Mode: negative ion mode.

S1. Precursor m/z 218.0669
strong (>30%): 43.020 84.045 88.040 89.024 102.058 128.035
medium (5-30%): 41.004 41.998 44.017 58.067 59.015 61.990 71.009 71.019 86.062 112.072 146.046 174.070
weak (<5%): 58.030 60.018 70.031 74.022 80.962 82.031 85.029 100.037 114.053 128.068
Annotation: Composition C8H12NO6-; not identified further. Likely class: Carboxylic acids and derivatives. Estimated probability 1.00. It comes off at 6.4 min.
Peak formulas, by exact mass: 146.046 C5H8NO4- (C3H4O2 lost); 128.035 C5H6NO3- (C3H6O3 lost); 89.024 C3H5O3-; 88.040 C3H6NO2-; 86.062 C4H8NO-; 84.045 C4H6NO-; 59.015 C2H3O2-; 58.067 C3H8N-; 41.998 CNO-; 41.004 C2HO-

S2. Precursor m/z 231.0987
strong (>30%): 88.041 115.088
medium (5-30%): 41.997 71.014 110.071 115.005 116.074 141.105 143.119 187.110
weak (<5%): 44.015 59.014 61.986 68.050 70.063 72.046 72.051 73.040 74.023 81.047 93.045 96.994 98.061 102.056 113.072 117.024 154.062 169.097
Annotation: Ion C9H15N2O5-, likely [M-H]- of C9H16N2O5; structure open. Likely class: Carboxylic acids and derivatives. Estimated probability 0.98. It comes off at 6.9 min.
Peak formulas, by exact mass: 187.110 C8H15N2O3- (CO2 lost); 143.119 C7H15N2O- (C2O4 lost); 115.088 C5H11N2O-; 115.005 C4H3O4-; 88.041 C3H6NO2-; 71.014 C3H3O2-; 44.015 CH2NO-
Structure candidates for C9H16N2O5 [M-H]-, most likely first: H-val-asp-oh, CC(C)C(N)C(=O)NC(CC(=O)O)C(=O)O (35%); other (65%)

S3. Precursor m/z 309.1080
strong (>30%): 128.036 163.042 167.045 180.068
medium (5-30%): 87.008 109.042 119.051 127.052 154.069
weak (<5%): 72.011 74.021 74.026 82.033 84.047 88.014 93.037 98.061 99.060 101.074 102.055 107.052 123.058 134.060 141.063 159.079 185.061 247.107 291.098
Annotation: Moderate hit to Glutamyltyrosine, NC(CCC(=O)NC(Cc1ccc(O)cc1)C(=O)O)C(=O)O; C14H18N2O6 as [M-H]-. The formula is firmer than the structure. (Organic acids and derivatives > Carboxylic acids and derivatives). It comes off at 6.3 min.
Peak formulas, by exact mass: 291.098 C14H15N2O5- (H2O lost); 185.061 C12H9O2-; 180.068 C9H10NO3-; 167.045 C7H7N2O3-; 128.036 C5H6NO3-; 127.052 C5H7N2O2-; 119.051 C8H7O-; 109.042 C5H5N2O-

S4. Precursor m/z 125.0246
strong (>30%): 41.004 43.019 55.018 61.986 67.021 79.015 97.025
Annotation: Composition C6H5O3-; not identified further. Estimated probability 0.94. It comes off at 6.3 min.
Peak formulas, by exact mass: 55.018 C3H3O- (C3H2O2 lost); 43.019 C2H3O- (C4H2O2 lost); 41.004 C2HO- (C4H4O2 lost)

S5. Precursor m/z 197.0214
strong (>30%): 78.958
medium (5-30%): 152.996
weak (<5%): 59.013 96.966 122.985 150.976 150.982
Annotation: Ion C5H10O6P-, likely [M-H]- of C5H11O6P; structure open. Likely class: Glycerophospholipids. Estimated probability 0.97. It comes off at 6.2 min.
Peak formulas, by exact mass: 152.996 C3H6O5P- (C2H4O lost); 78.958 O3P-
Structure candidates for C5H11O6P [M-H]-, most likely first: C=COP(=O)(O)OCC(O)CO (in silico) (7%); (3-ethenoxy-2-hydroxypropyl) dihydrogen phosphate, C=COCC(O)COP(=O)(O)O (4%); other (89%)

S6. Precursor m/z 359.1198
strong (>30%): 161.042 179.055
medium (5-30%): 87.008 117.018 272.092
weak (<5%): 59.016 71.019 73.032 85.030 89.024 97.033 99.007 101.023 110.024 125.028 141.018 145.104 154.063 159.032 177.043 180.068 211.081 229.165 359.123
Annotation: Composition C12H23O12-; not identified further. Likely class: Organooxygen compounds. Estimated probability 0.99. It comes off at 6.4 min.
Peak formulas, by exact mass: 359.123 C12H23O12- precursor; 179.055 C6H11O6-; 141.018 C6H5O4-; 87.008 C3H3O3-

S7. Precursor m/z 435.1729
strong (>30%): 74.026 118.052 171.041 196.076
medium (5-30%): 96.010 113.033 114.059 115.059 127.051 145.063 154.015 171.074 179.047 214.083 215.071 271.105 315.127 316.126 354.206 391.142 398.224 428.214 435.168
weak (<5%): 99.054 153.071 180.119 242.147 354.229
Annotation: Ion C16H27N4O10-, likely [M-H]- of C16H28N4O10; structure open. Estimated probability 0.98. It comes off at 6.8 min.
Peak formulas, by exact mass: 316.126 C10H22NO10-; 315.127 C11H23O10-; 215.071 C13H11O3-; 214.083 C8H12N3O4-; 179.047 C8H7N2O3-; 171.041 C6H7N2O4-; 154.015 C6H4NO4-; 153.071 C12H9-; 127.051 C5H7N2O2-; 118.052 C4H8NO3-; 96.010 C4H2NO2-; 74.026 C2H4NO2-
Structure candidates for C16H28N4O10 [M-H]-, most likely first: CC(=O)NC1C(NC(=O)CC(N)C(=O)NC(C(=O)O)C(C)O)OC(CO)C(O)C1O (in silico) (11%); other (89%)

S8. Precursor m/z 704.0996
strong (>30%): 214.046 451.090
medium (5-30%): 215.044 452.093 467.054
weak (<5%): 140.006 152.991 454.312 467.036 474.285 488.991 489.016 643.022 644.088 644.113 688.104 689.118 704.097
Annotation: Formula C21H25F2N5O20 ([M-H]-), rings plus double bonds: 11. No structure assigned. It comes off at 6.4 min.

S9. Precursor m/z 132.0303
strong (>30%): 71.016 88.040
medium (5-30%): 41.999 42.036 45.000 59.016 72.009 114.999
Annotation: Composition C4H6NO4-; not identified further. Likely class: Carboxylic acids and derivatives. Estimated probability 1.00. It comes off at 6.8 min.
Peak formulas, by exact mass: 88.040 C3H6NO2- (CO2 lost); 72.009 C2H2NO2- (C2H4O2 lost); 42.036 C2H4N- (C2H2O4 lost); 41.999 CNO- (C3H6O3 lost)

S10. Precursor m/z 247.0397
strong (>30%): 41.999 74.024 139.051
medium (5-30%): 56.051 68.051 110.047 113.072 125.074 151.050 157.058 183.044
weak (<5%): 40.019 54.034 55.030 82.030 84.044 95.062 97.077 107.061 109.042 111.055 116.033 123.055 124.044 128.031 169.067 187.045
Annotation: Ion C8H11N2O5S-, likely [M-H]- of C8H12N2O5S; structure open. Estimated probability 0.99. It comes off at 6.3 min.
Peak formulas, by exact mass: 151.050 C7H7N2O2- (CH4O3S lost); 139.051 C6H7N2O2-; 113.072 C5H9N2O-; 74.024 C2H4NO2-; 68.051 C4H6N-; 56.051 C3H6N-; 41.999 CNO-; 40.019 C2H2N-

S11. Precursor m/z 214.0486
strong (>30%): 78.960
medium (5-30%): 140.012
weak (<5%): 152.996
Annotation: Composition C5H13NO6P-; not identified further. Likely class: Glycerophospholipids. Estimated probability 1.00. It comes off at 6.4 min.
Peak formulas, by exact mass: 140.012 C2H7NO4P- (C3H6O2 lost); 78.960 O3P-

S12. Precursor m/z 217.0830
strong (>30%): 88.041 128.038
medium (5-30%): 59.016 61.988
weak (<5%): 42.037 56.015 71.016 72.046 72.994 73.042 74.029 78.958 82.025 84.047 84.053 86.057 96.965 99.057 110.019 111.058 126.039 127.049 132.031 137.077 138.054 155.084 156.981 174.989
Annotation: Composition C8H13N2O5-; not identified further. Likely class: Carboxylic acids and derivatives. Estimated probability 1.00. It comes off at 6.9 min.
Peak formulas, by exact mass: 88.041 C3H6NO2-

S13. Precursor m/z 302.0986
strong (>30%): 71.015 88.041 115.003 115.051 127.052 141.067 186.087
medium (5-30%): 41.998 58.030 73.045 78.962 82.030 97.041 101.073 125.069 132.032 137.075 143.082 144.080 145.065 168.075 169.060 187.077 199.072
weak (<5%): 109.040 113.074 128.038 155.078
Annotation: Ion C11H16N3O7-, likely [M-H]- of C11H17N3O7; structure open. Estimated probability 1.00. It comes off at 6.8 min.
Peak formulas, by exact mass: 199.072 C8H11N2O4-; 186.087 C7H12N3O3-; 145.065 C10H9O-; 143.082 C6H11N2O2-; 141.067 C6H9N2O2-; 127.052 C5H7N2O2-; 115.051 C4H7N2O2-; 115.003 C4H3O4-; 109.040 C5H5N2O-; 101.073 C4H9N2O-; 97.041 C4H5N2O-; 88.041 C3H6NO2-; 82.030 C4H4NO-; 71.015 C3H3O2-; 58.030 C2H4NO-; 41.998 CNO-
Structure candidates for C11H17N3O7 [M-H]-, most likely first: CC(=O)NC(CCC(N)=O)C(=O)NC(CC(=O)O)C(=O)O (in silico) (21%); other (79%)

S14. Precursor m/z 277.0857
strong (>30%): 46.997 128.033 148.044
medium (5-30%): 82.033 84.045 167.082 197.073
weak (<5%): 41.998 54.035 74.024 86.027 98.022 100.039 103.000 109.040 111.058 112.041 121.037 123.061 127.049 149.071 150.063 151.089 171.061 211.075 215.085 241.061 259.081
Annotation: Composition C10H17N2O5S-; not identified further. Likely class: Carboxylic acids and derivatives. Estimated probability 0.99. It comes off at 6.2 min.
Peak formulas, by exact mass: 215.085 C9H15N2O2S- (CH2O3 lost); 167.082 C8H11N2O2-; 148.044 C5H10NO2S-; 84.045 C4H6NO-; 46.997 CH3S-

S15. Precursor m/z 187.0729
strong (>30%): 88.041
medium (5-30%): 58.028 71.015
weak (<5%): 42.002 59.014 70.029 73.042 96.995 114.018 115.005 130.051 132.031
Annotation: Ion C7H11N2O4-, likely [M-H]- of C7H12N2O4; structure open. Likely class: Carboxylic acids and derivatives. Estimated probability 0.99. It comes off at 6.7 min.
Peak formulas, by exact mass: 88.041 C3H6NO2- (C4H5NO2 lost); 71.015 C3H3O2-

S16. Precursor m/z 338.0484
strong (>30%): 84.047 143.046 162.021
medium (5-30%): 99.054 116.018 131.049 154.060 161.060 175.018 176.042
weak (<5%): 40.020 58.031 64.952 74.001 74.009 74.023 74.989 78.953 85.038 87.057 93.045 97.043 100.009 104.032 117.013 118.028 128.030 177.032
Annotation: Ion C10H16N3O6S2-, likely [M-H]- of C10H17N3O6S2; structure open. Likely class: Carboxylic acids and derivatives. Estimated probability 0.92. It comes off at 6.5 min.
Peak formulas, by exact mass: 175.018 C5H7N2O3S-; 143.046 C5H7N2O3-; 116.018 C4H6NOS-; 84.047 C4H6NO-
Structure candidates for C10H17N3O6S2 [M-H]-, most likely first: CC(=O)NC(CSSCC(N)C(=O)NCC(=O)O)C(=O)O (in silico) (22%); other (78%)

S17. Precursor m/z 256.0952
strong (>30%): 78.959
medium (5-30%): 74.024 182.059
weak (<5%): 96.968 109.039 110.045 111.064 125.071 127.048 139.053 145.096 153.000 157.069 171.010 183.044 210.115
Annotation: Composition C8H19NO6P-; not identified further. Estimated probability 0.97. It comes off at 6.2 min.
Peak formulas, by exact mass: 182.059 C5H13NO4P- (C3H6O2 lost); 78.959 O3P-; 74.024 C2H4NO2-

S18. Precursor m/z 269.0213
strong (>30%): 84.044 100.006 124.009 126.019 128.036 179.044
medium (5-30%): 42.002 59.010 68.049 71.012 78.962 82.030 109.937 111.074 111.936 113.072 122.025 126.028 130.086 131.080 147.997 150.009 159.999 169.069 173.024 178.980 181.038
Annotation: Ion C8H10N2NaO5S-, likely [M+Na-2H]- of C8H12N2O5S; structure open. Likely class: Carboxylic acids and derivatives. Another ion of the same compound would help confirm this. Estimated probability 0.90. It comes off at 6.3 min.
Peak formulas, by exact mass: 179.044 C6H8N2NaO3- (C2H2O2S lost); 128.036 C5H6NO3-; 122.025 C6H4NO2-; 113.072 C5H9N2O-; 84.044 C2H7NNaO-; 82.030 C4H4NO-; 78.962 C2NaS-; 71.012 CH4NaO2-; 68.049 C2H7NNa-

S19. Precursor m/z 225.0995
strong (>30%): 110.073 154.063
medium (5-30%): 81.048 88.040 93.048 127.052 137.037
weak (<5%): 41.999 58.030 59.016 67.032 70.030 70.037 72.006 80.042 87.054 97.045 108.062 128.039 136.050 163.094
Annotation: Composition C9H13N4O3-; not identified further. Likely class: Carboxylic acids and derivatives. Estimated probability 1.00. It comes off at 6.9 min.
Peak formulas, by exact mass: 127.052 C5H7N2O2- (C4H6N2O lost); 110.073 C5H8N3-; 88.040 C3H6NO2-; 58.030 C2H4NO-

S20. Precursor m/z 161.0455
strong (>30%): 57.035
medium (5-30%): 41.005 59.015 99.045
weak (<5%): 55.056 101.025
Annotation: Composition C6H9O5-; not identified further. Estimated probability 1.00. It comes off at 6.2 min.
Peak formulas, by exact mass: 99.045 C5H7O2- (CH2O3 lost); 59.015 C2H3O2-; 57.035 C3H5O-

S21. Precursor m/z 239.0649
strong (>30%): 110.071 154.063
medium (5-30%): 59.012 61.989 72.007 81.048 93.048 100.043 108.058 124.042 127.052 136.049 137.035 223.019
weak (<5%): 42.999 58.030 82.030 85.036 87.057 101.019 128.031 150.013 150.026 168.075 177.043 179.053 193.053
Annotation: Composition C8H12N2NaO5-; not identified further. Likely class: Carboxylic acids and derivatives. Another ion of the same compound would help confirm this. Estimated probability 0.98. It comes off at 6.9 min.
Peak formulas, by exact mass: 137.035 C6H5N2O2-; 87.057 C3H7N2O-; 82.030 C4H4NO-; 58.030 C2H4NO-

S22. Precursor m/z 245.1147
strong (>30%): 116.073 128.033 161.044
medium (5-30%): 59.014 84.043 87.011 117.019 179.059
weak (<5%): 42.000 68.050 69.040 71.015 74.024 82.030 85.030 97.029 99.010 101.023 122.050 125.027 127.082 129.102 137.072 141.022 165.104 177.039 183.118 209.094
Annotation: Composition C10H17N2O5-; not identified further. Likely class: Carboxylic acids and derivatives. Estimated probability 1.00. It comes off at 6.3 min.
Peak formulas, by exact mass: 165.104 C9H13N2O- (CH4O4 lost); 117.019 C4H5O4-; 116.073 C5H10NO2-; 59.014 C2H3O2-

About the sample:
Species: Homo sapiens
MS platform: ABI Sciex 6600 TripleTOF
Strain: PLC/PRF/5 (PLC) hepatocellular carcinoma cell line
Genotype: wild type
Material: Cultured cells
Sample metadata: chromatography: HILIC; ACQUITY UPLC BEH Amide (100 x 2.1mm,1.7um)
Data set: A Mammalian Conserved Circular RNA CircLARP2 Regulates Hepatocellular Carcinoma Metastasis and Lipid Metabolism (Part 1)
